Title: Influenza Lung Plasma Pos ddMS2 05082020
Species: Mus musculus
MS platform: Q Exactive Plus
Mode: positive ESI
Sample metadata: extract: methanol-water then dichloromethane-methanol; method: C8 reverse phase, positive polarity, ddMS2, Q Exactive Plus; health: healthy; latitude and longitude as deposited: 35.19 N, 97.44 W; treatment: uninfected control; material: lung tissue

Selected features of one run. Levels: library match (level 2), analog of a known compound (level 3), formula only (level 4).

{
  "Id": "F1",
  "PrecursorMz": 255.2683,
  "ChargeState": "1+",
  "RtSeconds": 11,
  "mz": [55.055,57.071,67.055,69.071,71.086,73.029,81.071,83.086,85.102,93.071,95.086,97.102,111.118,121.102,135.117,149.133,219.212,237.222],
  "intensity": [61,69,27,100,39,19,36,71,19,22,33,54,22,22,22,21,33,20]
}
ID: The ion is C17H35O+.
Fragment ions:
  111.118 = C8H15+
  97.102 = C7H13+
  95.086 = C7H11+
  85.102 = C6H13+
  83.086 = C6H11+
  81.071 = C6H9+
  71.086 = C5H11+
  69.071 = C5H9+
  67.055 = C5H7+
  57.071 = C4H9+
  55.055 = C4H7+

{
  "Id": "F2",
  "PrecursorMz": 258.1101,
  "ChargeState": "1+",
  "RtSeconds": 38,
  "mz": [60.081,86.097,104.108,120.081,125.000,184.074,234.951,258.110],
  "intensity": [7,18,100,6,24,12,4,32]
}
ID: Putatively Glycero-3-phosphocholine (C8H20NO6P, [M+H]+): C(O)C(O)COP(=O)([O-])OCC[N+](C)(C)C.
Fragment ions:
  258.110 = C8H21NO6P+ (precursor)
  184.074 = C5H15NO4P+ (loss of C3H6O2)
  125.000 = C2H6O4P+
  104.108 = C5H14NO+
  86.097 = C5H12N+
  60.081 = C3H10N+

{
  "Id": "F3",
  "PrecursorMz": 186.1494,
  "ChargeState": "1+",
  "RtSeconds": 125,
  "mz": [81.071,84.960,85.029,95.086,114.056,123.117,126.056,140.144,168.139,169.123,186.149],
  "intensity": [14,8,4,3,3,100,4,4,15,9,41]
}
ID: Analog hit: Geranic acid | CC(C)=CCCC(C)=CC(=O)O | [M+H]+ | delta +17.0265 | +H3N. Ion formula C10H20NO2+. Treat the relationship as a lead only.
Fragment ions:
  186.149 = C10H20NO2+ (precursor)
  168.139 = C10H18NO+ (loss of H2O)
  140.144 = C9H18N+ (loss of CH2O2)
  123.117 = C9H15+ (loss of CH5NO2)
  95.086 = C7H11+ (loss of C3H9NO2)
  81.071 = C6H9+

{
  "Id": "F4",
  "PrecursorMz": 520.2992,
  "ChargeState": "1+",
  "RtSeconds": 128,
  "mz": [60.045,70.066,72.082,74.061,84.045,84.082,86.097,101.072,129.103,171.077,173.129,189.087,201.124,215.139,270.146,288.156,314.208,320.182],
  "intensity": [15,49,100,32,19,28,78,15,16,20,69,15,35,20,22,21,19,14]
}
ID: C22H42N5O9+; most likely C22H41N5O9 as [M+H]+. No structure assigned.
Fragment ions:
  314.208 = C15H28N3O4+
  288.156 = C12H22N3O5+
  270.146 = C12H20N3O4+
  215.139 = C10H19N2O3+
  201.124 = C9H17N2O3+
  189.087 = C7H13N2O4+
  173.129 = C8H17N2O2+
  171.077 = C7H11N2O3+
  129.103 = C6H13N2O+
  101.072 = C4H9N2O+
  86.097 = C5H12N+
  84.082 = C5H10N+
  84.045 = C4H6NO+
  74.061 = C3H8NO+
  72.082 = C4H10N+
  70.066 = C4H8N+
  60.045 = C2H6NO+

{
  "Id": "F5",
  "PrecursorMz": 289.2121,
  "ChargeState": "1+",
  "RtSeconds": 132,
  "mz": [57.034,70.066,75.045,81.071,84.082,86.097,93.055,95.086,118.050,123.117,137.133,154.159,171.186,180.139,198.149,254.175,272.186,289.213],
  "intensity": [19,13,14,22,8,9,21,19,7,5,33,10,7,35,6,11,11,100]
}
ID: Ion formula probably C14H29N2O4+. This ion alone may not settle the call.
Fragment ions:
  289.213 = C14H29N2O4+ (precursor)
  198.149 = C11H20NO2+ (loss of C3H9NO2)
  180.139 = C11H18NO+
  171.186 = C10H23N2+
  154.159 = C10H20N+
  137.133 = C10H17+
  123.117 = C9H15+
  118.050 = C4H8NO3+
  95.086 = C7H11+
  93.055 = C3H9O3+
  86.097 = C5H12N+
  84.082 = C5H10N+
  81.071 = C6H9+
  75.045 = C3H7O2+
  70.066 = C4H8N+
  57.034 = C3H5O+

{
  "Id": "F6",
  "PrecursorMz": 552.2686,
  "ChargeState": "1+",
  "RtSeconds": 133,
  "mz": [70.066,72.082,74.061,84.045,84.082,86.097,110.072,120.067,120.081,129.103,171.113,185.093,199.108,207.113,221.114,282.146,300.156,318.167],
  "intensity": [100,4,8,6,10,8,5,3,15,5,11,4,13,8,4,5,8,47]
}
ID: C25H38N5O9+; most likely C25H37N5O9 as [M+H]+. No structure assigned. Likely class: Polypeptides.
Possible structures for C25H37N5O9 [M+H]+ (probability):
  CC(O)C(NC(=O)C(NC(=O)C1CCCN1C(=O)C(Cc1ccccc1)NC(=O)C(N)CO)C(C)O)C(=O)O (in silico), p=0.19
  other, p=0.81
Fragment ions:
  318.167 = C13H24N3O6+
  300.156 = C13H22N3O5+
  282.146 = C13H20N3O4+
  221.114 = C8H17N2O5+
  207.113 = C11H15N2O2+
  199.108 = C9H15N2O3+
  171.113 = C8H15N2O2+
  129.103 = C6H13N2O+
  120.081 = C8H10N+
  110.072 = C5H8N3+
  86.097 = C5H12N+
  84.082 = C5H10N+
  84.045 = C4H6NO+
  74.061 = C3H8NO+
  70.066 = C4H8N+

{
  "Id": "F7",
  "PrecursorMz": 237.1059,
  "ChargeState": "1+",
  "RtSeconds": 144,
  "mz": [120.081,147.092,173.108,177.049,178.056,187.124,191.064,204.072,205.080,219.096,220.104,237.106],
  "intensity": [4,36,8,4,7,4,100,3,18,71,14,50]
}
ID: Ion formula probably C12H17N2OS+. This ion alone may not settle the call.
Fragment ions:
  237.106 = C12H17N2OS+ (precursor)
  220.104 = C12H16N2S+•
  219.096 = C12H15N2S+ (loss of H2O)
  205.080 = C11H13N2S+ (loss of CH4O)
  191.064 = C10H11N2S+ (loss of C2H6O)
  187.124 = C12H15N2+ (loss of H2OS)
  173.108 = C11H13N2+ (loss of CH4OS)
  147.092 = C9H11N2+ (loss of C3H6OS)

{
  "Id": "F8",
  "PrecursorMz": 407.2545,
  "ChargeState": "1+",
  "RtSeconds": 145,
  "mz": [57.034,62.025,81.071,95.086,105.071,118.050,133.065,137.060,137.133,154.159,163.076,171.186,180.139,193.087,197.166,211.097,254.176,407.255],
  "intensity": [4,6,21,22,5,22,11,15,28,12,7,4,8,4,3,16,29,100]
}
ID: Formula only (level 4): ion C22H35N2O5+; adduct uncertain.
Fragment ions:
  407.255 = C22H35N2O5+ (precursor)
  254.176 = C14H24NO3+
  211.097 = C11H15O4+
  197.166 = C11H21N2O+
  193.087 = C11H13O3+
  180.139 = C11H18NO+
  171.186 = C10H23N2+
  163.076 = C10H11O2+
  154.159 = C10H20N+
  137.133 = C10H17+
  137.060 = C8H9O2+
  133.065 = C9H9O+
  118.050 = C4H8NO3+
  105.071 = C8H9+
  95.086 = C7H11+
  81.071 = C6H9+
  62.025 = CH4NO2+
  57.034 = C3H5O+

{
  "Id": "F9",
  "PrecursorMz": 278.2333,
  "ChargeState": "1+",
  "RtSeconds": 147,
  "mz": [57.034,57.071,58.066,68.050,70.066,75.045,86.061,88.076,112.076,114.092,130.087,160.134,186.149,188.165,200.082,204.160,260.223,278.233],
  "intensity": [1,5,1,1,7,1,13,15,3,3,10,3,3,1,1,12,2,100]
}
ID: C14H32NO4+; most likely C14H31NO4 as [M+H]+. No structure assigned.
Possible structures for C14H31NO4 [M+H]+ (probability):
  1-butoxy-3-[(3-butoxy-2-hydroxypropyl)amino]propan-2-ol, CCCCOCC(O)CNCC(O)COCCCC, p=0.44
  other, p=0.56
Fragment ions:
  278.233 = C14H32NO4+ (precursor)
  260.223 = C14H30NO3+ (loss of H2O)
  204.160 = C10H22NO3+ (loss of C4H10O)
  188.165 = C10H22NO2+ (loss of C4H10O2)
  160.134 = C8H18NO2+
  130.087 = C6H12NO2+
  114.092 = C6H12NO+
  112.076 = C6H10NO+
  88.076 = C4H10NO+
  86.061 = C4H8NO+
  75.045 = C3H7O2+
  70.066 = C4H8N+
  68.050 = C4H6N+
  58.066 = C3H8N+
  57.071 = C4H9+
  57.034 = C3H5O+

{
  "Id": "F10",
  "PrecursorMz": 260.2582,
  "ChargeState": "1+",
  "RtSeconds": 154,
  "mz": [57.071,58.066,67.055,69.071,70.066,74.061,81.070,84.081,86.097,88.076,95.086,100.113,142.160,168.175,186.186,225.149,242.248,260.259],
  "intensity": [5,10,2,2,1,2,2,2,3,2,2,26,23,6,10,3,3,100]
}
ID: C15H34NO2+; most likely C15H33NO2 as [M+H]+. No structure assigned.
Possible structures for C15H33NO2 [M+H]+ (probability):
  1-butoxy-3-(dibutylamino)propan-2-ol, CCCCOCC(O)CN(CCCC)CCCC, p=0.45
  other, p=0.55
Fragment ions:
  260.259 = C15H34NO2+ (precursor)
  186.186 = C11H24NO+ (loss of C4H10O)
  142.160 = C9H20N+
  100.113 = C6H14N+
  95.086 = C7H11+
  88.076 = C4H10NO+
  86.097 = C5H12N+
  84.081 = C5H10N+
  81.070 = C6H9+
  74.061 = C3H8NO+
  70.066 = C4H8N+
  69.071 = C5H9+
  67.055 = C5H7+
  58.066 = C3H8N+
  57.071 = C4H9+

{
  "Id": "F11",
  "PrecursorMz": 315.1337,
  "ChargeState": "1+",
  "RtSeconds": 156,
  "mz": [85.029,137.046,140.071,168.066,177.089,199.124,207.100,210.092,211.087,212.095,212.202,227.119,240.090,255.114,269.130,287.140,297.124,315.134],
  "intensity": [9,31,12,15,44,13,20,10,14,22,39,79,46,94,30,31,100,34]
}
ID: C17H19N2O4+; most likely C17H18N2O4 as [M+H]+. No structure assigned.
Possible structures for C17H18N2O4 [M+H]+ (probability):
  C=CC1=C(C)C(=O)NC1=Cc1[nH]c(C=O)c(CCC(=O)O)c1C, p=0.20
  C=CC1=C(C)C(=Cc2[nH]c(C=O)c(CCC(=O)O)c2C)NC1=O, p=0.07
  other, p=0.73
Fragment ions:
  315.134 = C17H19N2O4+ (precursor)
  297.124 = C17H17N2O3+ (loss of H2O)
  287.140 = C16H19N2O3+ (loss of CO)
  269.130 = C16H17N2O2+ (loss of CH2O2)
  255.114 = C15H15N2O2+ (loss of C2H4O2)
  240.090 = C14H12N2O2+•
  227.119 = C14H15N2O+ (loss of C3H4O3)
  212.095 = C13H12N2O+•
  211.087 = C13H11N2O+
  210.092 = C14H12NO+
  199.124 = C13H15N2+
  177.089 = C6H13N2O4+
  168.066 = C8H10NO3+
  140.071 = C7H10NO2+
  85.029 = C4H5O2+

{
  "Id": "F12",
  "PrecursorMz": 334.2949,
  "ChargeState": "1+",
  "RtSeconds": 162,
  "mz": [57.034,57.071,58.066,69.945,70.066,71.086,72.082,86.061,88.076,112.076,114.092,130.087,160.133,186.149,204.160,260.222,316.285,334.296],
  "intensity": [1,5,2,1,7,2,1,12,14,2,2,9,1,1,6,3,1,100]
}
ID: The ion is C18H40NO4+.
Fragment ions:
  334.296 = C18H40NO4+ (precursor)
  316.285 = C18H38NO3+ (loss of H2O)
  204.160 = C10H22NO3+
  160.133 = C8H18NO2+
  130.087 = C6H12NO2+
  114.092 = C6H12NO+
  112.076 = C6H10NO+
  88.076 = C4H10NO+
  86.061 = C4H8NO+
  72.082 = C4H10N+
  71.086 = C5H11+
  70.066 = C4H8N+
  58.066 = C3H8N+
  57.071 = C4H9+
  57.034 = C3H5O+

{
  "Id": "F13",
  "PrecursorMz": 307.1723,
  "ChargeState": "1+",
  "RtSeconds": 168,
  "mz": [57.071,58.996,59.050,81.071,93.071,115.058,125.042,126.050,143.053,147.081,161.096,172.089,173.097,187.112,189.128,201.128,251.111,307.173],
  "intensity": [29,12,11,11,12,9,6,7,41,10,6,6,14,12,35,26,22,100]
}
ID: The ion is best explained as C18H27O2S+.
Fragment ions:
  307.173 = C18H27O2S+ (precursor)
  251.111 = C14H19O2S+ (loss of C4H8)
  201.128 = C14H17O+
  189.128 = C13H17O+
  187.112 = C13H15O+
  173.097 = C12H13O+
  172.089 = C12H12O+•
  161.096 = C11H13O+
  147.081 = C10H11O+
  143.053 = C7H11OS+
  125.042 = C7H9S+
  115.058 = C6H11S+
  93.071 = C7H9+
  81.071 = C6H9+
  59.050 = C3H7O+
  58.996 = C2H3S+
  57.071 = C4H9+

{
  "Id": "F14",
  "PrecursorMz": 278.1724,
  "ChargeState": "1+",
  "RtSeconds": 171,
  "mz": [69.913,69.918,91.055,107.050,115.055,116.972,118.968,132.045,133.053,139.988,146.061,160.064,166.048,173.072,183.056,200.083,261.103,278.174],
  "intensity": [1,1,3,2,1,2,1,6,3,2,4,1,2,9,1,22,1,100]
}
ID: The ion is C14H25NNaO3+. This ion alone may not settle the call.
Fragment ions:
  278.174 = C14H25NNaO3+ (precursor)
  166.048 = C6H9NNaO3+
  115.055 = C9H7+
  107.050 = C7H7O+
  91.055 = C7H7+

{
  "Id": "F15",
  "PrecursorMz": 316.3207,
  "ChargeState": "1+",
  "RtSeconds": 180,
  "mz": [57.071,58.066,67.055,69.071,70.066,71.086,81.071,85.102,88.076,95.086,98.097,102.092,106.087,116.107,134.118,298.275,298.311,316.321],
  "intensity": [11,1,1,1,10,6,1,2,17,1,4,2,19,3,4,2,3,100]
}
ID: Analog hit: 2,2'-(Tetradecylimino)diethanol | CCCCCCCCCCCCCCN(CCO)CCO | [M+H]+ | delta +14.0157 | +CH2. Likely C19H41NO2, observed as [M+H]+. Suggests one more CH2 (methylated form or homolog). The link is tentative.
Fragment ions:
  316.321 = C19H42NO2+ (precursor)
  116.107 = C6H14NO+
  106.087 = C4H12NO2+
  102.092 = C5H12NO+
  88.076 = C4H10NO+
  85.102 = C6H13+
  71.086 = C5H11+
  70.066 = C4H8N+
  69.071 = C5H9+
  58.066 = C3H8N+
  57.071 = C4H9+

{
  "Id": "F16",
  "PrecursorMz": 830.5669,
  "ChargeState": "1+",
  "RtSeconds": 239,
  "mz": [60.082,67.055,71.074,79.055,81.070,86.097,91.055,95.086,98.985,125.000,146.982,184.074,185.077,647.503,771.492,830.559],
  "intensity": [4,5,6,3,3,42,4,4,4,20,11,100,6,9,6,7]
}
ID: The ion is C46H82NNaO8P+. Likely class: Glycerophospholipids.
Fragment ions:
  146.982 = C2H5NaO4P+
  86.097 = C5H12N+
  67.055 = C5H7+
  60.082 = C3H10N+

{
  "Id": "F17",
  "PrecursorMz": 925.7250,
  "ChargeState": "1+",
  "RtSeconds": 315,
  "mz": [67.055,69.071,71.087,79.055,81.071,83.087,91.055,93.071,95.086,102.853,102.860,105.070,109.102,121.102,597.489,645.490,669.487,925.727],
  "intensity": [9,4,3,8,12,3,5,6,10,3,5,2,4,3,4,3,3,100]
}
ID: Ion formula probably C59H98NaO6+.
Fragment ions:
  925.727 = C59H98NaO6+ (precursor)
  669.487 = C43H66NaO4+
  121.102 = C9H13+
  109.102 = C8H13+
  105.070 = C8H9+
  95.086 = C7H11+
  93.071 = C7H9+
  91.055 = C7H7+
  83.087 = C6H11+
  81.071 = C6H9+
  79.055 = C6H7+
  71.087 = C5H11+
  69.071 = C5H9+
  67.055 = C5H7+
